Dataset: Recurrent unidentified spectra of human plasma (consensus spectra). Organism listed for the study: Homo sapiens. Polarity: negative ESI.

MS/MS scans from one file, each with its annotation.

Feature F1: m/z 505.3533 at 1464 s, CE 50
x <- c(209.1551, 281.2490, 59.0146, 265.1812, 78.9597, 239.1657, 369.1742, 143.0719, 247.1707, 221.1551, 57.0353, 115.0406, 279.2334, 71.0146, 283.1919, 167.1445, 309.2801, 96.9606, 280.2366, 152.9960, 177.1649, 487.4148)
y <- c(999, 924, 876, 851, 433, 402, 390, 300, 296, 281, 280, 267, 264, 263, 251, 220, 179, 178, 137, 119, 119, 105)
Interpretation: Ion C30H49O6-, likely [M-H]- of C30H50O6; structure open. (p = 0.91).
Annotated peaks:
  m/z 57.0353 C3H5O-
  m/z 59.0146 C2H3O2-
  m/z 71.0146 C3H3O2-
  m/z 115.0406 C5H7O3-
  m/z 143.0719 C7H11O3-
  m/z 167.1445 C11H19O-
  m/z 177.1649 C13H21-
  m/z 209.1551 C13H21O2-
  m/z 221.1551 C14H21O2-
  m/z 239.1657 C14H23O3-
  m/z 247.1707 C16H23O2-
  m/z 265.1812 C16H25O3-
  m/z 279.2334 C18H31O2-
  m/z 281.2490 C18H33O2-
  m/z 283.1919 C16H27O4-
  m/z 309.2801 C20H37O2-

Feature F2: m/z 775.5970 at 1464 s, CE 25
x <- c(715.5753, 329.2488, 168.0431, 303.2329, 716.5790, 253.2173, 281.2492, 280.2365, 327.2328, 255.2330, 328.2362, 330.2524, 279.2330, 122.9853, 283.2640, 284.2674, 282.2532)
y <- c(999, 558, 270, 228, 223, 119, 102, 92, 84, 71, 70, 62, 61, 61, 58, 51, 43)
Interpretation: SM 36:1;O2, C41H83N2O6P, [M+HCOO]-; sphingomyelin by its class-specific fragments.
Annotated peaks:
  m/z 122.9853 C2H4O4P-
  m/z 168.0431 C4H11NO4P-
  m/z 253.2173 C16H29O2-
  m/z 255.2330 C16H31O2-
  m/z 279.2330 C18H31O2-
  m/z 281.2492 C18H33O2-
  m/z 283.2640 C18H35O2-
  m/z 303.2329 C20H31O2-
  m/z 327.2328 C22H31O2-
  m/z 329.2488 C22H33O2-
  m/z 715.5753 C40H80N2O6P-

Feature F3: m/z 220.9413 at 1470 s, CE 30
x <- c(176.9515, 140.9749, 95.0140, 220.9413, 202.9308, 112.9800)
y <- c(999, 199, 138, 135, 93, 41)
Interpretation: Ion C7H3Cl2O4-, likely [M-H]- of C7H4Cl2O4; structure open. (p = 0.99).
Annotated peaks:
  m/z 95.0140 C5H3O2-
  m/z 112.9800 C5H2ClO-
  m/z 176.9515 C6H3Cl2O2-
  m/z 220.9413 precursor
Chance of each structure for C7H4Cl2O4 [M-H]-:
  3,5-dichloro-2,6-dihydroxybenzoic acid, O=C(O)c1c(O)c(Cl)cc(Cl)c1O 22%
  3,5-dichloro-2,4-dihydroxybenzoic acid, O=C(O)c1cc(Cl)c(O)c(Cl)c1O 4%
  something else 74%

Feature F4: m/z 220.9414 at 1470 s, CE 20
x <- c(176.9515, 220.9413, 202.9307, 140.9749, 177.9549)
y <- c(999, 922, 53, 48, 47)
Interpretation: Ion C7H3Cl2O4-, likely [M-H]- of C7H4Cl2O4; structure open. (p = 0.99).
Annotated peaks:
  m/z 176.9515 C6H3Cl2O2-
  m/z 220.9413 precursor
Chance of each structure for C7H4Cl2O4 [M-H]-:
  3,5-dichloro-2,6-dihydroxybenzoic acid, O=C(O)c1c(O)c(Cl)cc(Cl)c1O 22%
  3,5-dichloro-2,4-dihydroxybenzoic acid, O=C(O)c1cc(Cl)c(O)c(Cl)c1O 4%
  something else 74%

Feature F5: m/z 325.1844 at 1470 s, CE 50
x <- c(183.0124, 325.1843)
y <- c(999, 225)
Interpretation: Ion C18H29O3S-, likely [M-H]- of C18H30O3S; structure open. (p = 0.99).
Annotated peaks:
  m/z 183.0124 C8H7O3S-
  m/z 325.1843 precursor
Chance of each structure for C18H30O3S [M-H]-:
  4-dodecan-6-ylbenzenesulfonic acid, CCCCCCC(CCCCC)c1ccc(S(=O)(=O)O)cc1 24%
  4-dodecan-3-ylbenzenesulfonic acid, CCCCCCCCCC(CC)c1ccc(S(=O)(=O)O)cc1 13%
  4-dodecan-5-ylbenzenesulfonic acid, CCCCCCCC(CCCC)c1ccc(S(=O)(=O)O)cc1 11%
  Dodecylbenzenesulfonic acid, CCCCCCCCCCCCc1ccc(S(=O)(=O)O)cc1 5%
  4-dodecan-4-ylbenzenesulfonic acid, CCCCCCCCC(CCC)c1ccc(S(=O)(=O)O)cc1 4%
  something else 43%

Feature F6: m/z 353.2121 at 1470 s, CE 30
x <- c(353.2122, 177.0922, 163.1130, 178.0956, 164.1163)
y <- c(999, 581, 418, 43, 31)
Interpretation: Ion C23H29O3-, likely [M-H]- of C23H30O3; structure open. (p = 1.00).
Annotated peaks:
  m/z 163.1130 C11H15O-
  m/z 177.0922 C11H13O2-
  m/z 353.2122 precursor
Chance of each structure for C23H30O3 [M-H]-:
  Cc1cc(Cc2cc(C)cc(C(C)(C)C=O)c2O)c(O)c(C(C)(C)C)c1 (in silico) 10%
  Cc1cc(C(C)(C)C)cc(Cc2cc(C(C)(C)C)cc(C=O)c2O)c1O 9%
  Cc1cc(Cc2cc(C=O)cc(C(C)(C)C)c2O)c(O)c(C(C)(C)C)c1 (in silico) 4%
  bis(3-tert-butyl-2-hydroxy-5-methylphenyl)methanone, Cc1cc(C(=O)c2cc(C)cc(C(C)(C)C)c2O)c(O)c(C(C)(C)C)c1 3%
  something else 74%

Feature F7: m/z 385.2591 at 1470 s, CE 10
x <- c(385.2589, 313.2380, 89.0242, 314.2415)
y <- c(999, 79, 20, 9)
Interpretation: Ion C21H37O6-, likely [M-H]- of C21H38O6; structure open. (p = 1.00).
Annotated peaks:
  m/z 89.0242 C3H5O3-
  m/z 313.2380 C18H33O4-
  m/z 385.2589 precursor
Chance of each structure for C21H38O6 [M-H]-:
  CC(OC(=O)CCCCCCCCCCCCCCCCC(=O)O)C(=O)O (in silico) 19%
  something else 81%

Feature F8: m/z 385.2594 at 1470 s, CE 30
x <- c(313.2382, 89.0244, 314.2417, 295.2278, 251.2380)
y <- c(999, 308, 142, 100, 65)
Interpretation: Composition C21H37O6-; not identified further. Class: Fatty Acyls. (p = 1.00).
Annotated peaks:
  m/z 89.0244 C3H5O3-
  m/z 251.2380 C17H31O-
  m/z 295.2278 C18H31O3-
  m/z 313.2382 C18H33O4-

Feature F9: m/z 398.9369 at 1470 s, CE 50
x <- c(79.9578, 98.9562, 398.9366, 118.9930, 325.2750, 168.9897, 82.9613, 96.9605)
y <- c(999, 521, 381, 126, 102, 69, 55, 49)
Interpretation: Putatively PFHXS (C6HF13O3S, [M-H]-): O=S(=O)(O)C(F)(F)C(F)(F)C(F)(F)C(F)(F)C(F)(F)C(F)(F)F Isomers are not excluded.

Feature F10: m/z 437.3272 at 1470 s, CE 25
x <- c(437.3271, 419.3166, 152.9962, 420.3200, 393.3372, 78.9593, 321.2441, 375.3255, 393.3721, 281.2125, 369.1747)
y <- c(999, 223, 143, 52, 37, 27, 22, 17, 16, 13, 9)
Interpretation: Composition C26H45O5-; not identified further. (p = 0.90).
Annotated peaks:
  m/z 281.2125 C17H29O3-
  m/z 321.2441 C20H33O3-
  m/z 375.3255 C25H43O2-
  m/z 393.3372 C25H45O3-
  m/z 419.3166 C26H43O4-
  m/z 437.3271 precursor
Chance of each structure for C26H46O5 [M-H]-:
  CC(O)C(O)CCC(C)C1CCC2C3C(O)CC4CC(O)CCC4(C)C3CC(O)C12C 9%
  CC(CCC(O)CCO)C1CCC2C3C(O)CC4CC(O)CCC4(C)C3CC(O)C12C 7%
  CCC(O)CCC1(C)CCC(O)C2C1CC(O)C1(C)C(C(C)CC(C)C(=O)O)CCC21 4%
  something else 80%

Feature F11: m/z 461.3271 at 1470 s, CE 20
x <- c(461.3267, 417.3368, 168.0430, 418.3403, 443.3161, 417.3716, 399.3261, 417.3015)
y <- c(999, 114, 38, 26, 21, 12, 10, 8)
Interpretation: Ion C28H45O5-, likely [M-H]- of C28H46O5; structure open. (p = 0.95).
Annotated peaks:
  m/z 168.0430 C8H8O4-•
  m/z 399.3261 C27H43O2-
  m/z 417.3015 C26H41O4-
  m/z 417.3368 C27H45O3-
  m/z 443.3161 C28H43O4-
  m/z 461.3267 precursor

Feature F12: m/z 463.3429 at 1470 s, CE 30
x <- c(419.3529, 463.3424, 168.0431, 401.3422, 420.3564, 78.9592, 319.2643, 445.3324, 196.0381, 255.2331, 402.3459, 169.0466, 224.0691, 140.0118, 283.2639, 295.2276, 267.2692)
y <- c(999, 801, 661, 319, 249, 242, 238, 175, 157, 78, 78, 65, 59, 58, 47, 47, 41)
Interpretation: Ion C28H47O5-, likely [M-H]- of C28H48O5; structure open. (p = 0.97).
Annotated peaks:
  m/z 168.0431 C8H8O4-•
  m/z 196.0381 C9H8O5-•
  m/z 255.2331 C16H31O2-
  m/z 267.2692 C18H35O-
  m/z 283.2639 C18H35O2-
  m/z 295.2276 C18H31O3-
  m/z 319.2643 C21H35O2-
  m/z 401.3422 C27H45O2-
  m/z 419.3529 C27H47O3-
  m/z 445.3324 C28H45O4-
  m/z 463.3424 precursor
